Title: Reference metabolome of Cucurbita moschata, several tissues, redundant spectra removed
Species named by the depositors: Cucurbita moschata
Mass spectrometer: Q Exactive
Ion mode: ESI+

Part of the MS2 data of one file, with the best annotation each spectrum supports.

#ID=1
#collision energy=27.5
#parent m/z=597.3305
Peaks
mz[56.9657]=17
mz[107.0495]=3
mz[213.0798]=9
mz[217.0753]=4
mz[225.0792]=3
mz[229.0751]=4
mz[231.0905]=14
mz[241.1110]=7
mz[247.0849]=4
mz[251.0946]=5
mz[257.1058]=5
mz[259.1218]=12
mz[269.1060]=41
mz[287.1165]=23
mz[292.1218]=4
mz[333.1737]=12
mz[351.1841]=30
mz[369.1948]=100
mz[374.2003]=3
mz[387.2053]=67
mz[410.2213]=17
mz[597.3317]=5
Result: Unknown.

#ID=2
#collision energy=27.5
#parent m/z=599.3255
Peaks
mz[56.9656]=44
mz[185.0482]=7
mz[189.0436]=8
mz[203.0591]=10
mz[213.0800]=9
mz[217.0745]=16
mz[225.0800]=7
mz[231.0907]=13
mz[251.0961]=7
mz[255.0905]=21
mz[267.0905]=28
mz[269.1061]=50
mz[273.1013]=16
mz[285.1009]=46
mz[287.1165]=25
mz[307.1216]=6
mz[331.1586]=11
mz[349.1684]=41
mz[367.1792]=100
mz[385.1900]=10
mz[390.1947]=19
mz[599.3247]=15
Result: Unassigned.

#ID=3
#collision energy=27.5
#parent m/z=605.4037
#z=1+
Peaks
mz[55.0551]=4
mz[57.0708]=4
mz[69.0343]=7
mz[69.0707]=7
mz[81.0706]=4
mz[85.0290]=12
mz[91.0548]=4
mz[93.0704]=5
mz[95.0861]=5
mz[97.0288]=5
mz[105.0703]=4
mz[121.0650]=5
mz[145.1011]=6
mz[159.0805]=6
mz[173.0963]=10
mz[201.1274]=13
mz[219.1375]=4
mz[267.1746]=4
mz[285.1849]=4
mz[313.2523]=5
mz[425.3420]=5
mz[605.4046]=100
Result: Composition C35H57O8+; not identified further. Confidence 0.99.
Assigned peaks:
  55.0551 C4H7+
  57.0708 C4H9+
  69.0343 C4H5O+
  69.0707 C5H9+
  81.0706 C6H9+
  85.0290 C4H5O2+
  91.0548 C7H7+
  93.0704 C7H9+
  95.0861 C7H11+
  97.0288 C5H5O2+
  105.0703 C8H9+
  121.0650 C8H9O+
  145.1011 C11H13+
  159.0805 C11H11O+
  173.0963 C12H13O+
  201.1274 C14H17O+
  267.1746 C19H23O+
  285.1849 C19H25O2+
  425.3420 C29H45O2+
  605.4046 C35H57O8+ (precursor)

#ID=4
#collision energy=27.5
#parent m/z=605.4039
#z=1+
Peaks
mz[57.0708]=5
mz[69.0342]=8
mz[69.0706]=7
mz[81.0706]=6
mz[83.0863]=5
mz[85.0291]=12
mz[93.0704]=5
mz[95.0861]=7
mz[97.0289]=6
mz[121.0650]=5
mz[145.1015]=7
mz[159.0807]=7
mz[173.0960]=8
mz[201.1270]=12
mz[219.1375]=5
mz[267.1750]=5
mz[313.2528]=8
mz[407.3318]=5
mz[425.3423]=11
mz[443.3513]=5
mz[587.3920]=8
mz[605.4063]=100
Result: Composition C35H57O8+; not identified further. Confidence 0.99.
Assigned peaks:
  57.0708 C4H9+
  69.0342 C4H5O+
  69.0706 C5H9+
  81.0706 C6H9+
  83.0863 C6H11+
  85.0291 C4H5O2+
  93.0704 C7H9+
  95.0861 C7H11+
  97.0289 C5H5O2+
  121.0650 C8H9O+
  145.1015 C11H13+
  159.0807 C11H11O+
  173.0960 C12H13O+
  201.1270 C14H17O+
  267.1750 C19H23O+
  313.2528 C22H33O+
  407.3318 C29H43O+
  425.3423 C29H45O2+
  605.4063 C35H57O8+ (precursor)

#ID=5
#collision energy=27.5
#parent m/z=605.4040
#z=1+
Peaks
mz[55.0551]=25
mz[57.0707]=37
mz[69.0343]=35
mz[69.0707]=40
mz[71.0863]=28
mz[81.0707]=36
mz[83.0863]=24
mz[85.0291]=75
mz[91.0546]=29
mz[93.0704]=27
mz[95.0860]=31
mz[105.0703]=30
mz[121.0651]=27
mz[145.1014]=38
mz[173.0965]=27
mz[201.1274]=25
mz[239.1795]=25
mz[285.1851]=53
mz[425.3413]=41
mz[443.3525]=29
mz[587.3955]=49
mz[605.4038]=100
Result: Composition C35H57O8+; not identified further. Confidence 0.99.
Assigned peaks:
  55.0551 C4H7+
  57.0707 C4H9+
  69.0343 C4H5O+
  69.0707 C5H9+
  71.0863 C5H11+
  81.0707 C6H9+
  83.0863 C6H11+
  85.0291 C4H5O2+
  91.0546 C7H7+
  93.0704 C7H9+
  95.0860 C7H11+
  105.0703 C8H9+
  121.0651 C8H9O+
  145.1014 C11H13+
  173.0965 C12H13O+
  201.1274 C14H17O+
  239.1795 C18H23+
  285.1851 C19H25O2+
  425.3413 C29H45O2+
  443.3525 C29H47O3+
  587.3955 C35H55O7+
  605.4038 C35H57O8+ (precursor)

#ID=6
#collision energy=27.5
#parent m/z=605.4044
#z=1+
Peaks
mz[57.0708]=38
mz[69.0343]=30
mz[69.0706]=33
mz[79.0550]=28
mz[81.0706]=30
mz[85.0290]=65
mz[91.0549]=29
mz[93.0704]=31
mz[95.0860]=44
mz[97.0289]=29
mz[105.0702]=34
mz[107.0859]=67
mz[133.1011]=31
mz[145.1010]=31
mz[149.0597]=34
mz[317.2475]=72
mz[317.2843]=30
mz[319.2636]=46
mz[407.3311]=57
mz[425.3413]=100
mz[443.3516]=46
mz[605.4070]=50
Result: Composition C35H57O8+; not identified further. Confidence 0.99.
Assigned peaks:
  57.0708 C4H9+
  69.0343 C4H5O+
  69.0706 C5H9+
  79.0550 C6H7+
  81.0706 C6H9+
  85.0290 C4H5O2+
  91.0549 C7H7+
  93.0704 C7H9+
  95.0860 C7H11+
  97.0289 C5H5O2+
  105.0702 C8H9+
  107.0859 C8H11+
  133.1011 C10H13+
  145.1010 C11H13+
  149.0597 C9H9O2+
  317.2475 C21H33O2+
  317.2843 C22H37O+
  319.2636 C21H35O2+
  407.3311 C29H43O+
  425.3413 C29H45O2+
  605.4070 C35H57O8+ (precursor)

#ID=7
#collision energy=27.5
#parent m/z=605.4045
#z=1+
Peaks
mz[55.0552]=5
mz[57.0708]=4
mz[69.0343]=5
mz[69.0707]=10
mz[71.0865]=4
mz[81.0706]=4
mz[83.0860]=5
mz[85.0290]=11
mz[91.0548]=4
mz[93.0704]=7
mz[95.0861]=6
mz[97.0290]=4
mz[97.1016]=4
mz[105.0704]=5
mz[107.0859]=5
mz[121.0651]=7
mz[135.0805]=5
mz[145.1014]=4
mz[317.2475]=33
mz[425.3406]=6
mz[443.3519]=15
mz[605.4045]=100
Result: Ion C35H57O8+, likely [M+H]+ of C35H56O8; structure open. Confidence 0.92.
Assigned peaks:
  55.0552 C4H7+
  57.0708 C4H9+
  69.0343 C4H5O+
  69.0707 C5H9+
  71.0865 C5H11+
  81.0706 C6H9+
  83.0860 C6H11+
  85.0290 C4H5O2+
  91.0548 C7H7+
  93.0704 C7H9+
  95.0861 C7H11+
  97.0290 C5H5O2+
  97.1016 C7H13+
  105.0704 C8H9+
  107.0859 C8H11+
  121.0651 C8H9O+
  135.0805 C9H11O+
  145.1014 C11H13+
  317.2475 C21H33O2+
  443.3519 C29H47O3+
  605.4045 C35H57O8+ (precursor)

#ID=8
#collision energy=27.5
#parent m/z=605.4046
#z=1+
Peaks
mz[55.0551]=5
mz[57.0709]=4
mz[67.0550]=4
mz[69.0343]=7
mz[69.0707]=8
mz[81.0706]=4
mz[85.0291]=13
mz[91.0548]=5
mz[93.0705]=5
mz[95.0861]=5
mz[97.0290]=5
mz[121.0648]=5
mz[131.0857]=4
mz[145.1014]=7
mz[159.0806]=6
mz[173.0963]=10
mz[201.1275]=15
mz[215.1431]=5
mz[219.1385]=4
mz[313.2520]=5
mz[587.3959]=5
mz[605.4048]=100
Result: Composition C35H57O8+; not identified further. Confidence 0.99.
Assigned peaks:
  55.0551 C4H7+
  57.0709 C4H9+
  67.0550 C5H7+
  69.0343 C4H5O+
  69.0707 C5H9+
  81.0706 C6H9+
  85.0291 C4H5O2+
  91.0548 C7H7+
  93.0705 C7H9+
  95.0861 C7H11+
  97.0290 C5H5O2+
  121.0648 C8H9O+
  131.0857 C10H11+
  145.1014 C11H13+
  159.0806 C11H11O+
  173.0963 C12H13O+
  201.1275 C14H17O+
  215.1431 C15H19O+
  219.1385 C14H19O2+
  587.3959 C35H55O7+
  605.4048 C35H57O8+ (precursor)

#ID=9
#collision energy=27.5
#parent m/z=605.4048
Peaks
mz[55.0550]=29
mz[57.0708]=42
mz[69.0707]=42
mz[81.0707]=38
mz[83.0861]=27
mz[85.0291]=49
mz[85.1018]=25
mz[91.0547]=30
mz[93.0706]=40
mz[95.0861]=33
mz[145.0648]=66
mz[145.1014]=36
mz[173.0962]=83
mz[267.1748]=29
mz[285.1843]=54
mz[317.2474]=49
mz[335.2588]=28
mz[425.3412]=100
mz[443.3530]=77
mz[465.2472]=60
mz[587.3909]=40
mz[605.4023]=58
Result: No annotation.

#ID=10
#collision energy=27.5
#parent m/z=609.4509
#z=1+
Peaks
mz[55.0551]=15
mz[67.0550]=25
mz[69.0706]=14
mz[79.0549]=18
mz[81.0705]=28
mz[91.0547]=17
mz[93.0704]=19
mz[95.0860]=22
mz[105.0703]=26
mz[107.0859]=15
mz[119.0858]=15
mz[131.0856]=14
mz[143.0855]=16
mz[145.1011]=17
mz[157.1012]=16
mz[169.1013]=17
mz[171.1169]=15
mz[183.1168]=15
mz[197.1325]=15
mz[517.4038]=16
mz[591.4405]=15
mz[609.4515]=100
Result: Composition C39H61O5+; not identified further. Confidence 0.95.
Assigned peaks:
  55.0551 C4H7+
  67.0550 C5H7+
  69.0706 C5H9+
  79.0549 C6H7+
  81.0705 C6H9+
  91.0547 C7H7+
  93.0704 C7H9+
  95.0860 C7H11+
  105.0703 C8H9+
  107.0859 C8H11+
  119.0858 C9H11+
  131.0856 C10H11+
  143.0855 C11H11+
  145.1011 C11H13+
  157.1012 C12H13+
  169.1013 C13H13+
  171.1169 C13H15+
  183.1168 C14H15+
  197.1325 C15H17+
  517.4038 C36H53O2+
  591.4405 C39H59O4+
  609.4515 C39H61O5+ (precursor)

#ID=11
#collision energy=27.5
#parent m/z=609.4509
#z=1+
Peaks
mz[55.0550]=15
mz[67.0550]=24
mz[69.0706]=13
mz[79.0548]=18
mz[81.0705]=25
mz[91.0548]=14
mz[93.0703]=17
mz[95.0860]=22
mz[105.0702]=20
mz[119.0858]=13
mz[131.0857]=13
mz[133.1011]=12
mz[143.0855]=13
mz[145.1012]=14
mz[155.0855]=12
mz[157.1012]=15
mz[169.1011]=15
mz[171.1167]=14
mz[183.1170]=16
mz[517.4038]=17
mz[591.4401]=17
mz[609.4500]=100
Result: Composition C39H61O5+; not identified further. Confidence 0.95.
Assigned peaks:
  55.0550 C4H7+
  67.0550 C5H7+
  69.0706 C5H9+
  79.0548 C6H7+
  81.0705 C6H9+
  91.0548 C7H7+
  93.0703 C7H9+
  95.0860 C7H11+
  105.0702 C8H9+
  119.0858 C9H11+
  131.0857 C10H11+
  133.1011 C10H13+
  143.0855 C11H11+
  145.1012 C11H13+
  155.0855 C12H11+
  157.1012 C12H13+
  169.1011 C13H13+
  171.1167 C13H15+
  183.1170 C14H15+
  517.4038 C36H53O2+
  609.4500 C39H61O5+ (precursor)

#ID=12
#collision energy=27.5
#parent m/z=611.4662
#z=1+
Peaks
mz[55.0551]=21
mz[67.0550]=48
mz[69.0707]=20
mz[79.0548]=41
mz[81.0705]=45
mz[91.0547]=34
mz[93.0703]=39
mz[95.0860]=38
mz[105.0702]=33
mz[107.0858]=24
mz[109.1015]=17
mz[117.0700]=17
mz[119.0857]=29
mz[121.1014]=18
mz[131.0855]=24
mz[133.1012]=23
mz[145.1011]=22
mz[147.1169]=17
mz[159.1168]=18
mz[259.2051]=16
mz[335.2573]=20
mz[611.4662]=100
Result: Composition C39H63O5+; not identified further. Confidence 0.99.
Assigned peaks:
  55.0551 C4H7+
  67.0550 C5H7+
  69.0707 C5H9+
  79.0548 C6H7+
  81.0705 C6H9+
  91.0547 C7H7+
  93.0703 C7H9+
  95.0860 C7H11+
  105.0702 C8H9+
  107.0858 C8H11+
  109.1015 C8H13+
  117.0700 C9H9+
  119.0857 C9H11+
  121.1014 C9H13+
  131.0855 C10H11+
  133.1012 C10H13+
  145.1011 C11H13+
  147.1169 C11H15+
  159.1168 C12H15+
  611.4662 C39H63O5+ (precursor)

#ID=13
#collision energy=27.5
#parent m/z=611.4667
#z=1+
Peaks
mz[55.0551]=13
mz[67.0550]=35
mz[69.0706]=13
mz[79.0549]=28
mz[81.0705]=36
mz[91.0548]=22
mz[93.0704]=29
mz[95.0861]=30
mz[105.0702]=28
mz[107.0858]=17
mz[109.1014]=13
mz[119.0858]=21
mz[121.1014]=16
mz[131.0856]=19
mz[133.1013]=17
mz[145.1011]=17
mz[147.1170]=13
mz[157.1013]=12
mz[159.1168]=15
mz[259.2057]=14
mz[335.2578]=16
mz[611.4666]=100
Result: Composition C39H63O5+; not identified further. Confidence 0.99.
Assigned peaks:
  55.0551 C4H7+
  67.0550 C5H7+
  69.0706 C5H9+
  79.0549 C6H7+
  81.0705 C6H9+
  91.0548 C7H7+
  93.0704 C7H9+
  95.0861 C7H11+
  105.0702 C8H9+
  107.0858 C8H11+
  109.1014 C8H13+
  119.0858 C9H11+
  121.1014 C9H13+
  131.0856 C10H11+
  133.1013 C10H13+
  145.1011 C11H13+
  147.1170 C11H15+
  157.1013 C12H13+
  159.1168 C12H15+
  259.2057 C18H27O+
  611.4666 C39H63O5+ (precursor)

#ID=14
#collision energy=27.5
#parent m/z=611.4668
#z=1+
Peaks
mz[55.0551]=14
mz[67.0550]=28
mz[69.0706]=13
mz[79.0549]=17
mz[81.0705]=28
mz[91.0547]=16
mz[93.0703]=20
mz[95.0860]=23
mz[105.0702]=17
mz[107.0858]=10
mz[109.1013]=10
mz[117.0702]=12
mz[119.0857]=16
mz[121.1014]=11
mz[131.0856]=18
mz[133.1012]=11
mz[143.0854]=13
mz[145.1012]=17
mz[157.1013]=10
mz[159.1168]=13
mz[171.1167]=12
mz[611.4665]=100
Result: Composition C39H63O5+; not identified further. Confidence 0.99.
Assigned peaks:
  55.0551 C4H7+
  67.0550 C5H7+
  69.0706 C5H9+
  79.0549 C6H7+
  81.0705 C6H9+
  91.0547 C7H7+
  93.0703 C7H9+
  95.0860 C7H11+
  105.0702 C8H9+
  107.0858 C8H11+
  109.1013 C8H13+
  117.0702 C9H9+
  119.0857 C9H11+
  121.1014 C9H13+
  131.0856 C10H11+
  133.1012 C10H13+
  143.0854 C11H11+
  145.1012 C11H13+
  157.1013 C12H13+
  159.1168 C12H15+
  171.1167 C13H15+
  611.4665 C39H63O5+ (precursor)

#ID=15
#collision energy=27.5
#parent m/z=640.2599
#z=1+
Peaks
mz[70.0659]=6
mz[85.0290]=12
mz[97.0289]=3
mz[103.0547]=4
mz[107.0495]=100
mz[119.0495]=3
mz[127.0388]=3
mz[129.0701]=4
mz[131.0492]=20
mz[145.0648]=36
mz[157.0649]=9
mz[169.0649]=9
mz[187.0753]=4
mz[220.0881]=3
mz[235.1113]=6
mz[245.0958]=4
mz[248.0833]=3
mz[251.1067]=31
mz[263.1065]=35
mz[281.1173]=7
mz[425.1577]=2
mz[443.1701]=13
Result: Ion C30H42NO14+, likely [M+NH4]+ of C30H38O14; structure open. Confidence 0.98.
Candidates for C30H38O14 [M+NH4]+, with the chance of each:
  0.18 OCC1OC(Oc2ccc(C3OCC4C(c5ccc(OC6OC(CO)C(O)C(O)C6O)cc5)OCC34)cc2)C(O)C(O)C1O
  0.03 OCC1OC(OCC=Cc2ccc3c(c2)C(CO)C(c2ccc(OC4OC(CO)C(O)C(O)C4O)cc2)O3)C(O)C(O)C1O (in silico)
  0.79 something else
Assigned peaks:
  85.0290 C4H5O2+
  107.0495 C7H7O+
  131.0492 C9H7O+
  145.0648 C10H9O+
  157.0649 C11H9O+
  169.0649 C12H9O+
  251.1067 C17H15O2+
  263.1065 C18H15O2+
  281.1173 C18H17O3+
  443.1701 C24H27O8+

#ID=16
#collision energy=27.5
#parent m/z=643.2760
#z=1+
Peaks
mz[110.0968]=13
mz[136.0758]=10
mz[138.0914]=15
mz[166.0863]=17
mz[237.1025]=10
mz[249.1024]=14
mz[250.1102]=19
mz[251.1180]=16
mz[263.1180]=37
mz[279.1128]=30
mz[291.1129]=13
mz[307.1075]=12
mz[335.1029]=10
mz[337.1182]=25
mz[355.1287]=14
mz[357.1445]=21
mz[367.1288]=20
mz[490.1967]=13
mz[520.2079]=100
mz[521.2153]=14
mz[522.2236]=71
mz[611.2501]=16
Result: Ion C35H39N4O8+, likely [M+H]+ of C35H38N4O8; structure open. Likely class: Tetrapyrroles and derivatives. Confidence 0.99.
Assigned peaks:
  110.0968 C7H12N+
  136.0758 C8H10NO+
  138.0914 C8H12NO+
  166.0863 C9H12NO2+
  237.1025 C15H13N2O+
  249.1024 C16H13N2O+
  250.1102 C16H14N2O+•
  251.1180 C16H15N2O+
  263.1180 C17H15N2O+
  279.1128 C17H15N2O2+
  291.1129 C18H15N2O2+
  335.1029 C19H15N2O4+
  337.1182 C19H17N2O4+
  355.1287 C19H19N2O5+
  357.1445 C19H21N2O5+
  367.1288 C20H19N2O5+
  520.2079 C28H30N3O7+
  522.2236 C28H32N3O7+
  611.2501 C34H35N4O7+

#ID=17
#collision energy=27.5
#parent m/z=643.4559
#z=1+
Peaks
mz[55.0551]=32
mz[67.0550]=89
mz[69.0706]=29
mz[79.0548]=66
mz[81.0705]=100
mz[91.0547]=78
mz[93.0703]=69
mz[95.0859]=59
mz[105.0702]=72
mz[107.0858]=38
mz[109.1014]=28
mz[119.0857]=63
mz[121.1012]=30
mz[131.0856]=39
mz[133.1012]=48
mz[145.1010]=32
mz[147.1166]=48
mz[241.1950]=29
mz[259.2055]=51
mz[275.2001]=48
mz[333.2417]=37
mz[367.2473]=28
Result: Composition C39H63O7+; not identified further. Confidence 0.97.
Assigned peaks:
  55.0551 C4H7+
  67.0550 C5H7+
  69.0706 C5H9+
  79.0548 C6H7+
  81.0705 C6H9+
  91.0547 C7H7+
  93.0703 C7H9+
  95.0859 C7H11+
  105.0702 C8H9+
  107.0858 C8H11+
  109.1014 C8H13+
  119.0857 C9H11+
  121.1012 C9H13+
  131.0856 C10H11+
  133.1012 C10H13+
  145.1010 C11H13+
  147.1166 C11H15+
  241.1950 C18H25+
  259.2055 C18H27O+

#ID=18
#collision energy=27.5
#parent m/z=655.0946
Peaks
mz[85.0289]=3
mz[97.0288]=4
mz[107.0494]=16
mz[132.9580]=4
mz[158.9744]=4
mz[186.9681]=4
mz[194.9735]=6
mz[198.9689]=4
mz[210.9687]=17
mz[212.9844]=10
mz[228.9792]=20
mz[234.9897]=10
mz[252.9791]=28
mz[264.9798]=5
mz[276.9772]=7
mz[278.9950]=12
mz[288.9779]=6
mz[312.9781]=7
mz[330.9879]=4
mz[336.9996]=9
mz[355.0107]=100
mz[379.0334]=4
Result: Unassigned.

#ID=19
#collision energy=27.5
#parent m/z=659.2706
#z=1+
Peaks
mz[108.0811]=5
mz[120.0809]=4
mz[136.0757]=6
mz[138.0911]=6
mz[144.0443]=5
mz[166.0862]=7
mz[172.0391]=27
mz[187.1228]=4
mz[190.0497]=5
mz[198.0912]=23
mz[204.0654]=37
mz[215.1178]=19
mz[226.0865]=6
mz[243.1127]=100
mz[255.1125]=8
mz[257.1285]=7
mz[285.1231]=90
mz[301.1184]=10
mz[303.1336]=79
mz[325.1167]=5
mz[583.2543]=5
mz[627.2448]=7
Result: Ion C35H39N4O9+, likely [M+H]+ of C35H38N4O9; structure open. Likely class: Tetrapyrroles and derivatives. Confidence 0.93.
Candidates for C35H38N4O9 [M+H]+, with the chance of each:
  0.10 COC(=O)C1C(=O)c2c([nH]c(Cc3[nH]c(C=O)c(C)c3CCO)c2C)C1c1[nH]c(C=C2NC(=O)C(C3CO3)=C2C)c(C)c1CCC(=O)O (in silico)
  0.90 something else
Assigned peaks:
  108.0811 C7H10N+
  120.0809 C8H10N+
  136.0757 C8H10NO+
  138.0911 C8H12NO+
  144.0443 C9H6NO+
  166.0862 C9H12NO2+
  172.0391 C10H6NO2+
  187.1228 C12H15N2+
  190.0497 C10H8NO3+
  198.0912 C13H12NO+
  204.0654 C11H10NO3+
  215.1178 C13H15N2O+
  226.0865 C14H12NO2+
  243.1127 C14H15N2O2+
  255.1125 C15H15N2O2+
  257.1285 C15H17N2O2+
  301.1184 C16H17N2O4+
  627.2448 C34H35N4O8+

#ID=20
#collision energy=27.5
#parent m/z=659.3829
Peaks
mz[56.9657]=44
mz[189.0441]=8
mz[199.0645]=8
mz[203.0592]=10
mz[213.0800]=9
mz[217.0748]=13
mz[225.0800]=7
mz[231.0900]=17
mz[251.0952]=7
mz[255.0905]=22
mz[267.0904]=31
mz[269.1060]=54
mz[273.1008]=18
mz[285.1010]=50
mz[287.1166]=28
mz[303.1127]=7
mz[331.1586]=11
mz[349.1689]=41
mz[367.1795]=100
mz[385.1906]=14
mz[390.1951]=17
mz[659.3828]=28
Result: No annotation.

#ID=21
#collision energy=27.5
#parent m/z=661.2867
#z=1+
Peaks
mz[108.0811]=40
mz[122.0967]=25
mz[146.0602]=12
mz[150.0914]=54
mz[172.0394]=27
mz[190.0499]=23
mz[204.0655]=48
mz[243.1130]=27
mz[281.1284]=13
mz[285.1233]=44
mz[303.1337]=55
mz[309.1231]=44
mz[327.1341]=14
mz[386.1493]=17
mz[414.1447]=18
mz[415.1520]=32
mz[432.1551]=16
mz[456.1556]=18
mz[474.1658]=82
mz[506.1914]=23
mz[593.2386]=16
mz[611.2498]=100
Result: Ion C35H41N4O9+, likely [M+H]+ of C35H40N4O9; structure open. Likely class: Tetrapyrroles and derivatives. Confidence 0.99.
Candidates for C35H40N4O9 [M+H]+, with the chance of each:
  0.20 CCc1c(Cc2[nH]c3c(c2C)C(=O)C(C(=O)OC)C3c2[nH]c(C=C3NC(=O)C(C(O)CO)=C3C)c(C)c2CCC(=O)O)[nH]c(C=O)c1C (in silico)
  0.80 something else
Assigned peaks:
  108.0811 C7H10N+
  122.0967 C8H12N+
  146.0602 C9H8NO+
  150.0914 C9H12NO+
  172.0394 C10H6NO2+
  190.0499 C10H8NO3+
  204.0655 C11H10NO3+
  243.1130 C14H15N2O2+
  281.1284 C17H17N2O2+
  285.1233 C16H17N2O3+
  327.1341 C18H19N2O4+
  386.1493 C20H22N2O6+•
  414.1447 C24H20N3O4+
  415.1520 C21H23N2O7+
  432.1551 C21H24N2O8+•
  456.1556 C26H22N3O5+
  474.1658 C26H24N3O6+
  593.2386 C31H35N3O9+•
  611.2498 C34H35N4O7+

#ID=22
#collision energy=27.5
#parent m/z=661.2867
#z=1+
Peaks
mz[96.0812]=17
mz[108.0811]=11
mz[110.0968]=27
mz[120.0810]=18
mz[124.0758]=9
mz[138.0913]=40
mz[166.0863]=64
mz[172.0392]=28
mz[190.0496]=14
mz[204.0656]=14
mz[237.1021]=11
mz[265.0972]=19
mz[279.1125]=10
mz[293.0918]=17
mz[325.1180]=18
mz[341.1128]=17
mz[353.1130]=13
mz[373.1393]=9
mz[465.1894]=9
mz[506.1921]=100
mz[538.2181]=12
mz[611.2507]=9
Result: Ion C35H41N4O9+, likely [M+H]+ of C35H40N4O9; structure open. Likely class: Tetrapyrroles and derivatives. Confidence 0.99.
Assigned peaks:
  96.0812 C6H10N+
  108.0811 C7H10N+
  110.0968 C7H12N+
  120.0810 C8H10N+
  124.0758 C7H10NO+
  138.0913 C8H12NO+
  166.0863 C9H12NO2+
  172.0392 C10H6NO2+
  190.0496 C10H8NO3+
  204.0656 C11H10NO3+
  237.1021 C15H13N2O+
  265.0972 C16H13N2O2+
  373.1393 C19H21N2O6+
  465.1894 C22H29N2O9+
  506.1921 C27H28N3O7+
  538.2181 C28H32N3O8+
  611.2507 C34H35N4O7+

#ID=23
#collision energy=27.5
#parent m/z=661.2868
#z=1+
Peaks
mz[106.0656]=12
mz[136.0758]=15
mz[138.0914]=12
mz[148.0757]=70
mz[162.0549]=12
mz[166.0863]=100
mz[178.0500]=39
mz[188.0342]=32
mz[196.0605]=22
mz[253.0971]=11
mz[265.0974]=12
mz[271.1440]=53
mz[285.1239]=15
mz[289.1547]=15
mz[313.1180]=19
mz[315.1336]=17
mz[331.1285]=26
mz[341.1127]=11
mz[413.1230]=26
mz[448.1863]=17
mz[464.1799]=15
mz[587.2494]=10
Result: Ion C35H41N4O9+, likely [M+H]+ of C35H40N4O9; structure open. Likely class: Tetrapyrroles and derivatives. Confidence 0.93.
Assigned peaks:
  106.0656 C7H8N+
  136.0758 C8H10NO+
  138.0914 C8H12NO+
  148.0757 C9H10NO+
  162.0549 C9H8NO2+
  166.0863 C9H12NO2+
  178.0500 C9H8NO3+
  188.0342 C10H6NO3+
  196.0605 C9H10NO4+
  253.0971 C15H13N2O2+
  265.0974 C16H13N2O2+
  271.1440 C16H19N2O2+
  285.1239 C16H17N2O3+
  289.1547 C16H21N2O3+
  448.1863 C22H28N2O8+•

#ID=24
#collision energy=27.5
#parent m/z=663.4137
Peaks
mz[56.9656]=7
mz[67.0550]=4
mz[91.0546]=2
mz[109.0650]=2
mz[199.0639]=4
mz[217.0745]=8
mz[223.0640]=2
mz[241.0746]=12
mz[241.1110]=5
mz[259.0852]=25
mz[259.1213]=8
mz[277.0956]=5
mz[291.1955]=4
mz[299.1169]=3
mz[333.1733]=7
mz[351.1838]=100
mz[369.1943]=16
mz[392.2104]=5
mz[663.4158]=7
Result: Not annotated.

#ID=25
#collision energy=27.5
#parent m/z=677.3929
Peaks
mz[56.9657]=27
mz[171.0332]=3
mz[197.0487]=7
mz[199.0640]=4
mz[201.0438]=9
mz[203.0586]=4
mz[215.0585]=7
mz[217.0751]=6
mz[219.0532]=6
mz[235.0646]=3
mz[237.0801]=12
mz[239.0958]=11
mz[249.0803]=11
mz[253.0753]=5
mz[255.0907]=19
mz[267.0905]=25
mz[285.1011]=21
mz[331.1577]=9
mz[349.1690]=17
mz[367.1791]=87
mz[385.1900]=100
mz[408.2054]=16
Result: No annotation.
